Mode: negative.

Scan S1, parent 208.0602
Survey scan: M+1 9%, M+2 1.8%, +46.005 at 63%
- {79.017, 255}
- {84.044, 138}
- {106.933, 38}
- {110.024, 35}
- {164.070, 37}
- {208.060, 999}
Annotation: Ion formula probably C10H10NO4-. Estimated probability 0.64. RT 180 s. Collision energy 30.
Possible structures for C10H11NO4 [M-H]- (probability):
CN1CC23C=CC(O2)C(C(=O)O)C3C1=O (0.12)
1-(furan-2-ylmethyl)-5-oxopyrrolidine-2-carboxylic acid, O=C(O)C1CCC(=O)N1Cc1ccco1 (0.08)
none of these (0.80)
Annotated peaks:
m/z 208.060 C10H10NO4- (precursor)
m/z 164.070 C9H10NO2-
m/z 110.024 C5H4NO2-
m/z 84.044 C4H6NO-
m/z 79.017 C5H3O-

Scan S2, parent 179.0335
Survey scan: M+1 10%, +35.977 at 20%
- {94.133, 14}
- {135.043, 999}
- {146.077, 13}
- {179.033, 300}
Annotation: Likely formula C9H8O4 ([M-H]-, ion C9H7O4-). Estimated probability 0.92. RT 166 s. Collision energy 30.
Possible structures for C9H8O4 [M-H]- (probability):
Caffeic acid, O=C(O)C=Cc1ccc(O)c(O)c1 (0.32)
2,3-Dihydroxycinnamic acid, O=C(O)C=Cc1cccc(O)c1O (0.06)
COC(=O)c1ccc(C(=O)O)cc1 (0.04)
none of these (0.58)
Annotated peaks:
m/z 179.033 C9H7O4- (precursor)
m/z 135.043 C8H7O2-

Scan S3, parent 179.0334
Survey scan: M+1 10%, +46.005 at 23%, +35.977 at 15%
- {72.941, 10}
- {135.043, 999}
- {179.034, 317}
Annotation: Likely formula C9H8O4 ([M-H]-, ion C9H7O4-). Estimated probability 0.92. RT 180 s. Collision energy 30.
Possible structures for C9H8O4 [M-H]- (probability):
Caffeic acid, O=C(O)C=Cc1ccc(O)c(O)c1 (0.32)
2,3-Dihydroxycinnamic acid, O=C(O)C=Cc1cccc(O)c1O (0.07)
COC(=O)c1ccc(C(=O)O)cc1 (0.06)
none of these (0.55)
Annotated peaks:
m/z 179.034 C9H7O4- (precursor)
m/z 135.043 C8H7O2-

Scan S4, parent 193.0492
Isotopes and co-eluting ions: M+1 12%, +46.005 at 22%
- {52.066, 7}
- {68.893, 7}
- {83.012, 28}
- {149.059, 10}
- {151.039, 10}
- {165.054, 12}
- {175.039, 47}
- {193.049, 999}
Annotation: Likely formula C10H10O4 ([M-H]-, ion C10H9O4-). Estimated probability 0.79. RT 161 s. Collision energy 30.
Annotated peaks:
m/z 193.049 C10H9O4- (precursor)
m/z 175.039 C10H7O3-
m/z 165.054 C9H9O3-
m/z 151.039 C8H7O3-
m/z 149.059 C9H9O2-
m/z 83.012 C4H3O2-

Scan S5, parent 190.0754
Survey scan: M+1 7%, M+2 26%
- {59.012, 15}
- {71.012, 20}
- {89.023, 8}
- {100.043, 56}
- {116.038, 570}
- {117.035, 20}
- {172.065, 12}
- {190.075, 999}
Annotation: Unassigned. RT 176 s. Collision energy 30.

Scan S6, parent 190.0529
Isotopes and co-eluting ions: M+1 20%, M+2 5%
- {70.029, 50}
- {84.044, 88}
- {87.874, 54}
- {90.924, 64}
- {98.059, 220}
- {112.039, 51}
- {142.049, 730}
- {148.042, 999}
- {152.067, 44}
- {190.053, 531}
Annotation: [M-H]- of N-acetyl-dl-methionine (C7H13NO3S); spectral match. CSCCC(NC(C)=O)C(=O)O Stereochemistry is not determined. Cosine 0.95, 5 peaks. RT 191 s. Collision energy 30.
Annotated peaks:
m/z 190.053 C7H12NO3S- (precursor)
m/z 148.042 C5H10NO2S-
m/z 142.049 C6H8NO3-
m/z 112.039 C5H6NO2-
m/z 98.059 C5H8NO-
m/z 84.044 C4H6NO-
m/z 70.029 C3H4NO-

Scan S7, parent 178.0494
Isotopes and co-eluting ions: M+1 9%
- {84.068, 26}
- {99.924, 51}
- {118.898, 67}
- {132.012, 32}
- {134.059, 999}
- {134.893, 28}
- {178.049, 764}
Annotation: Likely formula C9H9NO3 ([M-H]-, ion C9H8NO3-). Estimated probability 0.90. RT 193 s. Collision energy 30.
Possible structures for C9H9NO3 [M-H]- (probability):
4-Acetamidobenzoic acid, CC(=O)Nc1ccc(C(=O)O)cc1 (0.14)
Hippuric acid, O=C(O)CNC(=O)c1ccccc1 (0.06)
none of these (0.80)
Annotated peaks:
m/z 178.049 C9H8NO3- (precursor)
m/z 134.059 C8H8NO-

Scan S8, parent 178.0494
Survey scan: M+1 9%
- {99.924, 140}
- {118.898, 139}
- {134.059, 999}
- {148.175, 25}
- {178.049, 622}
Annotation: Likely formula C9H9NO3 ([M-H]-, ion C9H8NO3-). Estimated probability 0.90. RT 183 s. Collision energy 30.
Possible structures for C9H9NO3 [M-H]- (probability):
4-Acetamidobenzoic acid, CC(=O)Nc1ccc(C(=O)O)cc1 (0.14)
Hippuric acid, O=C(O)CNC(=O)c1ccccc1 (0.06)
none of these (0.80)
Annotated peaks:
m/z 178.049 C9H8NO3- (precursor)
m/z 134.059 C8H8NO-

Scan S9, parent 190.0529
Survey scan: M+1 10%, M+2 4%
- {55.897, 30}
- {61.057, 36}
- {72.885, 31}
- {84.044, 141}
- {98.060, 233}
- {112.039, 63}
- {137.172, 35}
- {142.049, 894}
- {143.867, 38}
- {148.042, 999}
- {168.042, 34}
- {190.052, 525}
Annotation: Putatively N-acetyl-dl-methionine (C7H13NO3S, [M-H]-): CSCCC(NC(C)=O)C(=O)O Isomers are not excluded. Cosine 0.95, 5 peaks. RT 198 s. Collision energy 30.
Annotated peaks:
m/z 190.052 C7H12NO3S- (precursor)
m/z 148.042 C5H10NO2S-
m/z 142.049 C6H8NO3-
m/z 112.039 C5H6NO2-
m/z 98.060 C5H8NO-
m/z 84.044 C4H6NO-

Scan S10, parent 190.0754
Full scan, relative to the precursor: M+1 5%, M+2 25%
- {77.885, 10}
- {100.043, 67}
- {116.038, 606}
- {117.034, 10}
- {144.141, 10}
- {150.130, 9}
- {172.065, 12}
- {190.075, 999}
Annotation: No annotation. RT 180 s. Collision energy 30.

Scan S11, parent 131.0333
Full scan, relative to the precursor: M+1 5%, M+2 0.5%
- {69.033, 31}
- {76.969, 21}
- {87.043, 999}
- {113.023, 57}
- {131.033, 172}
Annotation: Composition C5H7O4-; not identified further. Estimated probability 1.00. RT 177 s. Collision energy 30.
Annotated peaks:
m/z 131.033 C5H7O4- (precursor)
m/z 113.023 C5H5O3-
m/z 87.043 C4H7O2-

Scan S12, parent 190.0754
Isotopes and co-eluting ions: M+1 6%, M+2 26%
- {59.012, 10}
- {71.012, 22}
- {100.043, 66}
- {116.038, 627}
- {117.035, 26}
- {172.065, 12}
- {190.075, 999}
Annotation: Unknown. RT 173 s. Collision energy 30.

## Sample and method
Instrument: Thermo Q Exactive Plus Orbitrap
Method: HILIC, negative mode
Run type: pooled QC
Sample metadata: material: Jejunum
Study: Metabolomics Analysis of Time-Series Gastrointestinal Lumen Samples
